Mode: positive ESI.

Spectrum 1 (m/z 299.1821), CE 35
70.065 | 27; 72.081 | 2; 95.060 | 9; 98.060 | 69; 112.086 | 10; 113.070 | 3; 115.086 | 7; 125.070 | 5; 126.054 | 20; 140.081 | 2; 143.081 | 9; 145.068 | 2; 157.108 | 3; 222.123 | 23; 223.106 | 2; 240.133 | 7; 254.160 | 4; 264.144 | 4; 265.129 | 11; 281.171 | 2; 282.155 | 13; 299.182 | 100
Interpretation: Likely formula C12H22N6O3 ([M+H]+, ion C12H23N6O3+). Class: Carboxylic acids and derivatives. tR 8.9 min.
Ranked candidates for C12H22N6O3 [M+H]+: 0.09 NC(=O)C(CCCN=C(N)N)NC(=O)CN1CCCC1=O (in silico) | 0.05 NC(=O)C(CCCN=C(N)N)NC(=O)C1CCCN1C=O (in silico) | 0.86 something else
Peak formulas, by exact mass: m/z 70.065 C4H8N+ | m/z 95.060 C5H7N2+ | m/z 98.060 C5H8NO+ | m/z 112.086 C5H10N3+ | m/z 113.070 C5H9N2O+ | m/z 115.086 C5H11N2O+ | m/z 125.070 C6H9N2O+ | m/z 126.054 C6H8NO2+ | m/z 143.081 C6H11N2O2+ | m/z 157.108 C6H13N4O+ | m/z 222.123 C11H16N3O2+ (loss of CH7N3O) | m/z 240.133 C11H18N3O3+ (loss of CH5N3) | m/z 254.160 C11H20N5O2+ (loss of CH3NO) | m/z 264.144 C12H18N5O2+ (loss of H2O + NH3) | m/z 282.155 C12H20N5O3+ (loss of NH3) | m/z 299.182 C12H23N6O3+ (precursor)

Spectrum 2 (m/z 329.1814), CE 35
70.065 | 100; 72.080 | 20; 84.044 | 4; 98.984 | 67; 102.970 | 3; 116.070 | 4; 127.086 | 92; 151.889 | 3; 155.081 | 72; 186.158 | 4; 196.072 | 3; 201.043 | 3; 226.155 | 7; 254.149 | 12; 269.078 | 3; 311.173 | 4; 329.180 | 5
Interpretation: Likely formula C14H24N4O5 ([M+H]+, ion C14H25N4O5+). Class: Polypeptides. tR 9.4 min.
Ranked candidates for C14H24N4O5 [M+H]+: 0.19 CC(C)C(NC(=O)C1CCCN1C(=O)CN)C(=O)NCC(=O)O (in silico) | 0.81 something else
Peak formulas, by exact mass: m/z 70.065 C4H8N+ | m/z 72.080 C4H10N+ | m/z 127.086 C6H11N2O+ | m/z 155.081 C7H11N2O2+ | m/z 254.149 C12H20N3O3+ (loss of C2H5NO2) | m/z 329.180 C14H25N4O5+ (precursor)

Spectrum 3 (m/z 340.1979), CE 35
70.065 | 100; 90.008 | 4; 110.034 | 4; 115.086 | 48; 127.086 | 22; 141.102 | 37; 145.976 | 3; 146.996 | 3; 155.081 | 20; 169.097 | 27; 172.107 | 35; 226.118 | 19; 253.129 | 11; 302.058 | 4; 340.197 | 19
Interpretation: Likely formula C15H25N5O4 ([M+H]+, ion C15H26N5O4+). Class: Polypeptides. tR 9.3 min.
Ranked candidates for C15H25N5O4 [M+H]+: 0.15 CC(NC(=O)C1CCCN1)C(=O)NCC(=O)N1CCCC1C(N)=O (in silico) | 0.85 something else
Peak formulas, by exact mass: m/z 70.065 C4H8N+ | m/z 115.086 C5H11N2O+ | m/z 127.086 C6H11N2O+ | m/z 141.102 C7H13N2O+ | m/z 155.081 C7H11N2O2+ | m/z 169.097 C8H13N2O2+ | m/z 172.107 C7H14N3O2+ | m/z 226.118 C10H16N3O3+ | m/z 253.129 C11H17N4O3+ (loss of C4H9NO) | m/z 340.197 C15H26N5O4+ (precursor)

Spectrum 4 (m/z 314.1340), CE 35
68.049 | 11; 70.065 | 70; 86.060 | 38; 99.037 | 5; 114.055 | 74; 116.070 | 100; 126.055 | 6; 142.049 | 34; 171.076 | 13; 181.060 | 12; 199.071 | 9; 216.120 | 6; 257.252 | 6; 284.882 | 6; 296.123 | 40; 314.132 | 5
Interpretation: Likely formula C13H19N3O6 ([M+H]+, ion C13H20N3O6+). Class: Carboxylic acids and derivatives. tR 9.0 min.
Peak formulas, by exact mass: m/z 68.049 C4H6N+ | m/z 70.065 C4H8N+ | m/z 86.060 C4H8NO+ | m/z 114.055 C5H8NO2+ | m/z 116.070 C5H10NO2+ | m/z 126.055 C6H8NO2+ | m/z 142.049 C6H8NO3+ | m/z 171.076 C7H11N2O3+ | m/z 181.060 C8H9N2O3+ | m/z 199.071 C8H11N2O4+ | m/z 296.123 C13H18N3O5+ (loss of H2O) | m/z 314.132 C13H20N3O6+ (precursor)

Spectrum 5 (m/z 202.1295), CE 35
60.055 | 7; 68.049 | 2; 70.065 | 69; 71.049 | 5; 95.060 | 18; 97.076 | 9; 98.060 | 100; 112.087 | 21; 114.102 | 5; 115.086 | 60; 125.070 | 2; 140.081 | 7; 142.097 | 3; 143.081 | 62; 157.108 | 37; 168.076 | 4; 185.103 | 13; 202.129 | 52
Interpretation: Likely formula C7H15N5O2 ([M+H]+, ion C7H16N5O2+). Class: Carboxylic acids and derivatives. tR 9.2 min.
Ranked candidates for C7H15N5O2 [M+H]+: 0.08 NC(N)=NCCCC(N)C(=O)NC=O (in silico) | 0.07 5-(diaminomethylideneamino)-2-formamidopentanamide, NC(=O)C(CCCN=C(N)N)NC=O (in silico) | 0.03 2-(diaminomethylideneamino)-5-formamidopentanamide, NC(=O)C(CCCNC=O)N=C(N)N | 0.82 something else
Peak formulas, by exact mass: m/z 70.065 C4H8N+ | m/z 71.049 C4H7O+ | m/z 95.060 C5H7N2+ | m/z 97.076 C5H9N2+ | m/z 98.060 C5H8NO+ | m/z 112.087 C5H10N3+ (loss of C2H6N2O2) | m/z 114.102 C5H12N3+ (loss of C2H4N2O2) | m/z 115.086 C5H11N2O+ (loss of C2H5N3O) | m/z 140.081 C6H10N3O+ (loss of CH6N2O) | m/z 143.081 C6H11N2O2+ (loss of CH5N3) | m/z 157.108 C6H13N4O+ (loss of CH3NO) | m/z 185.103 C7H13N4O2+ (loss of NH3) | m/z 202.129 C7H16N5O2+ (precursor)

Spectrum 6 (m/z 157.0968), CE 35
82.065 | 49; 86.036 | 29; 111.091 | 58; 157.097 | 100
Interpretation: The ion is C7H13N2O2+. Class: Carboxylic acids and derivatives. May be an in-source fragment. tR 8.9 min.
Peak formulas, by exact mass: m/z 82.065 C5H8N+ (loss of C2H5NO2) | m/z 111.091 C6H11N2+ (loss of CH2O2) | m/z 157.097 C7H13N2O2+ (precursor)

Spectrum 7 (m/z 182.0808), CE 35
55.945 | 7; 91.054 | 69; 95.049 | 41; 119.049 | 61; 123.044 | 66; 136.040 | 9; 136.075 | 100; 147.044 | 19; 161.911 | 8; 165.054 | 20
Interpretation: Tyrosine, C9H11NO3, [M+H]+, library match (level 2). SMILES NC(Cc1ccc(O)cc1)C(=O)O. Class: Organic acids and derivatives > Carboxylic acids and derivatives. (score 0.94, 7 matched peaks). tR 9.2 min.
Peak formulas, by exact mass: m/z 91.054 C7H7+ (loss of C2H5NO3) | m/z 95.049 C6H7O+ (loss of C3H5NO2) | m/z 119.049 C8H7O+ (loss of CH5NO2) | m/z 123.044 C7H7O2+ (loss of C2H5NO) | m/z 136.040 C7H6NO2+ (loss of C2H6O) | m/z 136.075 C8H10NO+ (loss of CH2O2) | m/z 147.044 C9H7O2+ (loss of H2O + NH3) | m/z 165.054 C9H9O3+ (loss of NH3)

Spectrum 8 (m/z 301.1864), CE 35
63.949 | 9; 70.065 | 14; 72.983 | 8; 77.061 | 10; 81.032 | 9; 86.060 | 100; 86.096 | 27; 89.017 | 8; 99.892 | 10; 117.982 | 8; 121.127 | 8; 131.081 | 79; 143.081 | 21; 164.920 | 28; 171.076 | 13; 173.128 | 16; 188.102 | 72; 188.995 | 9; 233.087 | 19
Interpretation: Likely formula C13H24N4O4 ([M+H]+, ion C13H25N4O4+). Class: Carboxylic acids and derivatives. tR 9.1 min.
Ranked candidates for C13H24N4O4 [M+H]+: 0.14 CC(C)CC(N)C(=O)NCC(=O)N1CC(O)CC1C(N)=O (in silico) | 0.08 CCC(C)C(N)C(=O)NCC(=O)N1CC(O)CC1C(N)=O (in silico) | 0.78 something else
Peak formulas, by exact mass: m/z 70.065 C4H8N+ | m/z 81.032 C5H5O+ | m/z 86.060 C4H8NO+ | m/z 86.096 C5H12N+ | m/z 131.081 C5H11N2O2+ | m/z 143.081 C6H11N2O2+ | m/z 171.076 C7H11N2O3+ | m/z 173.128 C8H17N2O2+ | m/z 188.102 C7H14N3O3+

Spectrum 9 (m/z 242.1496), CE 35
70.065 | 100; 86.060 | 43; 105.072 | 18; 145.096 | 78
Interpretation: Likely formula C11H19N3O3 ([M+H]+, ion C11H20N3O3+). Class: Carboxylic acids and derivatives. tR 8.9 min.
Peak formulas, by exact mass: m/z 70.065 C4H8N+ | m/z 86.060 C4H8NO+ | m/z 145.096 C6H13N2O2+ (loss of C5H7NO)

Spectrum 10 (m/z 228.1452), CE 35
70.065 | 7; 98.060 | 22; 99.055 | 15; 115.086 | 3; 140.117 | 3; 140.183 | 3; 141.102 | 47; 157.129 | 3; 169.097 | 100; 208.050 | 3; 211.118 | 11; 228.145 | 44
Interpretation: Likely formula C9H17N5O2 ([M+H]+, ion C9H18N5O2+). Class: Carboxylic acids and derivatives. tR 8.8 min.
Ranked candidates for C9H17N5O2 [M+H]+: 0.15 CC1NC(=O)C(CCCNC(=N)N)NC1=O (in silico) | 0.85 something else
Peak formulas, by exact mass: m/z 70.065 C4H8N+ | m/z 98.060 C5H8NO+ | m/z 99.055 C4H7N2O+ | m/z 141.102 C7H13N2O+ (loss of C2H5N3O) | m/z 169.097 C8H13N2O2+ (loss of CH5N3) | m/z 211.118 C9H15N4O2+ (loss of NH3) | m/z 228.145 C9H18N5O2+ (precursor)

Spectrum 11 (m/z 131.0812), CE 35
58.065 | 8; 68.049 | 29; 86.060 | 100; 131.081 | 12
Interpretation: Likely formula C5H10N2O2 ([M+H]+, ion C5H11N2O2+). Class: Carboxylic acids and derivatives. tR 9.0 min.
Ranked candidates for C5H10N2O2 [M+H]+: 0.28 4-hydroxypyrrolidine-2-carboxamide, NC(=O)C1CC(O)CN1 | 0.03 N-(3-hydroxypyrrolidin-2-yl)formamide, O=CNC1NCCC1O | 0.69 something else
Peak formulas, by exact mass: m/z 58.065 C3H8N+ (loss of C2H3NO2) | m/z 68.049 C4H6N+ (loss of CH5NO2) | m/z 86.060 C4H8NO+ (loss of CH3NO) | m/z 131.081 C5H11N2O2+ (precursor)

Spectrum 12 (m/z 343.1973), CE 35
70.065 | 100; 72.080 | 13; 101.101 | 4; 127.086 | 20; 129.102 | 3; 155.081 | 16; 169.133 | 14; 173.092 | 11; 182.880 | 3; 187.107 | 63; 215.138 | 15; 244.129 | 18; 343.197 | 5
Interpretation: Likely formula C15H26N4O5 ([M+H]+, ion C15H27N4O5+). Class: Polypeptides. tR 9.2 min.
Ranked candidates for C15H26N4O5 [M+H]+: 0.23 CC(NC(=O)C1CCCN1C(=O)CNC(=O)C(N)C(C)C)C(=O)O (in silico) | 0.77 something else
Peak formulas, by exact mass: m/z 70.065 C4H8N+ | m/z 72.080 C4H10N+ | m/z 127.086 C6H11N2O+ | m/z 155.081 C7H11N2O2+ | m/z 169.133 C9H17N2O+ | m/z 173.092 C7H13N2O3+ | m/z 187.107 C8H15N2O3+ | m/z 215.138 C10H19N2O3+ | m/z 244.129 C10H18N3O4+ (loss of C5H9NO) | m/z 343.197 C15H27N4O5+ (precursor)

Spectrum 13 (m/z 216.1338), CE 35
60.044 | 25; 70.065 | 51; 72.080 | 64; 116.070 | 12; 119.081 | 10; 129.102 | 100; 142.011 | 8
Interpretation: The ion is C9H18N3O3+. Class: Carboxylic acids and derivatives. tR 8.7 min.
Peak formulas, by exact mass: m/z 60.044 C2H6NO+ | m/z 70.065 C4H8N+ | m/z 72.080 C4H10N+ | m/z 116.070 C5H10NO2+ | m/z 119.081 C4H11N2O2+ (loss of C5H7NO) | m/z 129.102 C6H13N2O+ (loss of C3H5NO2)

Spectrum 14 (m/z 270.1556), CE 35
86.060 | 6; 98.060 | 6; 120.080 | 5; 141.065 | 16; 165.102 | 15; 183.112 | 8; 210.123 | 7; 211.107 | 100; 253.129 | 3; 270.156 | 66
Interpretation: Likely formula C11H19N5O3 ([M+H]+, ion C11H20N5O3+). Class: Carboxylic acids and derivatives. tR 9.2 min.
Ranked candidates for C11H19N5O3 [M+H]+: 0.20 N=C(N)NCCCC1NC(=O)C2CC(O)CN2C1=O (in silico) | 0.80 something else
Peak formulas, by exact mass: m/z 86.060 C4H8NO+ | m/z 98.060 C5H8NO+ | m/z 120.080 C8H10N+ | m/z 141.065 C6H9N2O2+ | m/z 165.102 C9H13N2O+ | m/z 183.112 C9H15N2O2+ (loss of C2H5N3O) | m/z 210.123 C10H16N3O2+ (loss of CH4N2O) | m/z 211.107 C10H15N2O3+ (loss of CH5N3) | m/z 270.156 C11H20N5O3+ (precursor)

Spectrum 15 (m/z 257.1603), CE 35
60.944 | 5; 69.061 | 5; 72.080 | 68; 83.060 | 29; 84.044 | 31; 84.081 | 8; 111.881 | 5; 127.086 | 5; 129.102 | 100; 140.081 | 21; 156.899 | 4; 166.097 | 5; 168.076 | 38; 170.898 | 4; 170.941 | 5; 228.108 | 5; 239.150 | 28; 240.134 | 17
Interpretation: The ion is C11H21N4O3+. Class: Carboxylic acids and derivatives. tR 8.9 min.
Peak formulas, by exact mass: m/z 72.080 C4H10N+ | m/z 83.060 C4H7N2+ | m/z 84.044 C4H6NO+ | m/z 84.081 C5H10N+ | m/z 127.086 C6H11N2O+ | m/z 129.102 C6H13N2O+ | m/z 140.081 C6H10N3O+ | m/z 166.097 C8H12N3O+ (loss of C3H9NO2) | m/z 168.076 C7H10N3O2+ (loss of C4H11NO) | m/z 239.150 C11H19N4O2+ (loss of H2O) | m/z 240.134 C11H18N3O3+ (loss of NH3)

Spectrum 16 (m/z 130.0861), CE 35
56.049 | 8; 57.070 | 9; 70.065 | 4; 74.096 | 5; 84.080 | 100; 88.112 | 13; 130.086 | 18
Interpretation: Likely formula C6H11NO2 ([M+H]+, ion C6H12NO2+). Class: Carboxylic acids and derivatives. tR 9.2 min.
Ranked candidates for C6H11NO2 [M+H]+: 0.32 Pipecolic acid, O=C(O)C1CCCCN1 | 0.04 2-iminohexanoic acid, CCCCC(=N)C(=O)O | 0.64 something else
Peak formulas, by exact mass: m/z 56.049 C3H6N+ (loss of C3H6O2) | m/z 57.070 C4H9+ (loss of C2H3NO2) | m/z 74.096 C4H12N+ (loss of C2O2) | m/z 84.080 C5H10N+ (loss of CH2O2) | m/z 130.086 C6H12NO2+ (precursor)

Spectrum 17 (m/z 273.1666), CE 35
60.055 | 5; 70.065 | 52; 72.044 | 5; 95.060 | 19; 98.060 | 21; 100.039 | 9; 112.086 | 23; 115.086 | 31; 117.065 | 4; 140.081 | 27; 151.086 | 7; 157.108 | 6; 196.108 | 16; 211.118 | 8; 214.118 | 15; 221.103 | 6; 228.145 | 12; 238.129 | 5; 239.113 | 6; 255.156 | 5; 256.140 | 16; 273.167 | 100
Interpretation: Likely formula C10H20N6O3 ([M+H]+, ion C10H21N6O3+). Class: Carboxylic acids and derivatives. tR 9.2 min.
Peak formulas, by exact mass: m/z 70.065 C4H8N+ | m/z 72.044 C3H6NO+ | m/z 95.060 C5H7N2+ | m/z 98.060 C5H8NO+ | m/z 100.039 C4H6NO2+ | m/z 112.086 C5H10N3+ | m/z 115.086 C5H11N2O+ | m/z 117.065 C4H9N2O2+ | m/z 140.081 C6H10N3O+ | m/z 151.086 C8H11N2O+ | m/z 157.108 C6H13N4O+ | m/z 196.108 C9H14N3O2+ (loss of CH7N3O) | m/z 211.118 C9H15N4O2+ (loss of CH6N2O) | m/z 214.118 C9H16N3O3+ (loss of CH5N3) | m/z 228.145 C9H18N5O2+ (loss of CH3NO) | m/z 238.129 C10H16N5O2+ (loss of H2O + NH3) | m/z 255.156 C10H19N6O2+ (loss of H2O) | m/z 256.140 C10H18N5O3+ (loss of NH3) | m/z 273.167 C10H21N6O3+ (precursor)

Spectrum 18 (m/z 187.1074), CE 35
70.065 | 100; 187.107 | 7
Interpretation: Likely formula C8H14N2O3 ([M+H]+, ion C8H15N2O3+). Class: Carboxylic acids and derivatives. tR 9.3 min.
Ranked candidates for C8H14N2O3 [M+H]+: 0.38 H-pro-ala-oh, CC(NC(=O)C1CCCN1)C(=O)O | 0.04 Alanyl-proline, CC(N)C(=O)N1CCCC1C(=O)O | 0.58 something else
Peak formulas, by exact mass: m/z 70.065 C4H8N+ | m/z 187.107 C8H15N2O3+ (precursor)

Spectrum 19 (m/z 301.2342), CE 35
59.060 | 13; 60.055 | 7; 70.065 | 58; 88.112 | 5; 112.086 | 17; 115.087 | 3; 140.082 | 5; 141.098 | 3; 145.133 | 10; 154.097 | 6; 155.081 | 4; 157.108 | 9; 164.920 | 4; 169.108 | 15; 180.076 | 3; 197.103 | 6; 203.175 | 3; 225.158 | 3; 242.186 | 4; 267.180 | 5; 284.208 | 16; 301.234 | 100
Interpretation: Likely formula C13H28N6O2 ([M+H]+, ion C13H29N6O2+). Class: Carboxylic acids and derivatives. tR 9.4 min.
Ranked candidates for C13H28N6O2 [M+H]+: 0.09 CC(C)CCNC(=O)CNC(=O)C(N)CCCN=C(N)N (in silico) | 0.08 CCC(C)CNC(=O)CNC(=O)C(N)CCCN=C(N)N (in silico) | 0.83 something else
Peak formulas, by exact mass: m/z 59.060 C2H7N2+ | m/z 70.065 C4H8N+ | m/z 88.112 C5H14N+ | m/z 112.086 C5H10N3+ | m/z 115.087 C5H11N2O+ | m/z 140.082 C6H10N3O+ | m/z 145.133 C7H17N2O+ | m/z 154.097 C7H12N3O+ | m/z 155.081 C7H11N2O2+ | m/z 157.108 C6H13N4O+ | m/z 169.108 C7H13N4O+ | m/z 203.175 C10H23N2O2+ (loss of C3H6N4) | m/z 242.186 C12H24N3O2+ (loss of CH5N3) | m/z 284.208 C13H26N5O2+ (loss of NH3) | m/z 301.234 C13H29N6O2+ (precursor)

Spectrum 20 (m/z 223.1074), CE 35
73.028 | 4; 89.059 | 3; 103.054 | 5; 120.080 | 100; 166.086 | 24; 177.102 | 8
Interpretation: [M+H]+ of C11H14N2O3: Glycyl-phenylalanine, NCC(=O)NC(Cc1ccccc1)C(=O)O, or an isomer much like it. Class: Carboxylic acids and derivatives. tR 8.9 min.
Ranked candidates for C11H14N2O3 [M+H]+: 0.93 Glycyl-phenylalanine, NCC(=O)NC(Cc1ccccc1)C(=O)O | 0.07 something else
Peak formulas, by exact mass: m/z 103.054 C8H7+ | m/z 120.080 C8H10N+ | m/z 166.086 C9H12NO2+ (loss of C2H3NO) | m/z 177.102 C10H13N2O+ (loss of CH2O2)

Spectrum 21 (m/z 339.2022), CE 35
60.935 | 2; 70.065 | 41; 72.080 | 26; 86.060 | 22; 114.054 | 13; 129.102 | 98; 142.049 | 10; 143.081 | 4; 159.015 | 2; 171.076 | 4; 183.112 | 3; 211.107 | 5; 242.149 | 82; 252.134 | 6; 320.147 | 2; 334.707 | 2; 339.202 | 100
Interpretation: Likely formula C16H26N4O4 ([M+H]+, ion C16H27N4O4+). Class: Carboxylic acids and derivatives. tR 8.8 min.
Peak formulas, by exact mass: m/z 70.065 C4H8N+ | m/z 72.080 C4H10N+ | m/z 86.060 C4H8NO+ | m/z 114.054 C5H8NO2+ | m/z 129.102 C6H13N2O+ | m/z 142.049 C6H8NO3+ | m/z 143.081 C6H11N2O2+ | m/z 171.076 C7H11N2O3+ | m/z 211.107 C10H15N2O3+ | m/z 242.149 C11H20N3O3+ (loss of C5H7NO) | m/z 252.134 C12H18N3O3+ (loss of C4H9NO) | m/z 339.202 C16H27N4O4+ (precursor)

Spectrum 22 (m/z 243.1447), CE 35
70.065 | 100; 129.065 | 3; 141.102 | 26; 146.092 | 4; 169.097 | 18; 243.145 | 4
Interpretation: Likely formula C10H18N4O3 ([M+H]+, ion C10H19N4O3+). Class: Carboxylic acids and derivatives. tR 9.2 min.
Ranked candidates for C10H18N4O3 [M+H]+: 0.23 CC(NC(=O)C1CCCN1)C(=O)NCC(N)=O (in silico) | 0.77 something else
Peak formulas, by exact mass: m/z 70.065 C4H8N+ | m/z 141.102 C7H13N2O+ | m/z 169.097 C8H13N2O2+ (loss of C2H6N2O) | m/z 243.145 C10H19N4O3+ (precursor)

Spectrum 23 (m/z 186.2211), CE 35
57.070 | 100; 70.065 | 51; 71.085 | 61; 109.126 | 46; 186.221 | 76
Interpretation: The ion is C12H28N+. Class: Organonitrogen compounds. tR 9.2 min.
Peak formulas, by exact mass: m/z 57.070 C4H9+ | m/z 71.085 C5H11+ | m/z 186.221 C12H28N+ (precursor)

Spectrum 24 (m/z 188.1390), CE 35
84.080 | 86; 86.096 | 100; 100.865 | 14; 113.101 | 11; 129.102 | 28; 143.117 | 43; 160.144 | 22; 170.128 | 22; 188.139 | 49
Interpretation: Likely formula C8H17N3O2 ([M+H]+, ion C8H18N3O2+). Class: Carboxylic acids and derivatives. tR 8.8 min.
Ranked candidates for C8H17N3O2 [M+H]+: 0.08 NCCCCCNC(=O)CNC=O (in silico) | 0.07 2-amino-N-(5-formamidopentyl)acetamide, NCC(=O)NCCCCCNC=O | 0.85 something else
Peak formulas, by exact mass: m/z 84.080 C5H10N+ | m/z 86.096 C5H12N+ | m/z 129.102 C6H13N2O+ (loss of C2H5NO) | m/z 143.117 C7H15N2O+ (loss of CH3NO) | m/z 160.144 C7H18N3O+ (loss of CO) | m/z 170.128 C8H16N3O+ (loss of H2O) | m/z 188.139 C8H18N3O2+ (precursor)

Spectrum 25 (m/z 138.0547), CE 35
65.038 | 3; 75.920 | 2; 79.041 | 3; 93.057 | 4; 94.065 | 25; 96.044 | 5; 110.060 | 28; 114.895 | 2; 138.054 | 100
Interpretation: The ion is C7H8NO2+. Class: Pyridines and derivatives. tR 8.7 min.
Peak formulas, by exact mass: m/z 65.038 C5H5+ (loss of C2H3NO2) | m/z 93.057 C6H7N+• | m/z 94.065 C6H8N+ (loss of CO2) | m/z 96.044 C5H6NO+ (loss of C2H2O) | m/z 110.060 C6H8NO+ (loss of CO) | m/z 138.054 C7H8NO2+ (precursor)

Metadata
Species: Homo sapiens
Mass spectrometer: Obitrap ID-X Tribrid
Sample: time: 790 days post-mortem; material: tibial bone; decomposition stage: Skeletonised; method: HILIC, positive ESI, metabolomics; clinical group: deceased body donor
Dataset: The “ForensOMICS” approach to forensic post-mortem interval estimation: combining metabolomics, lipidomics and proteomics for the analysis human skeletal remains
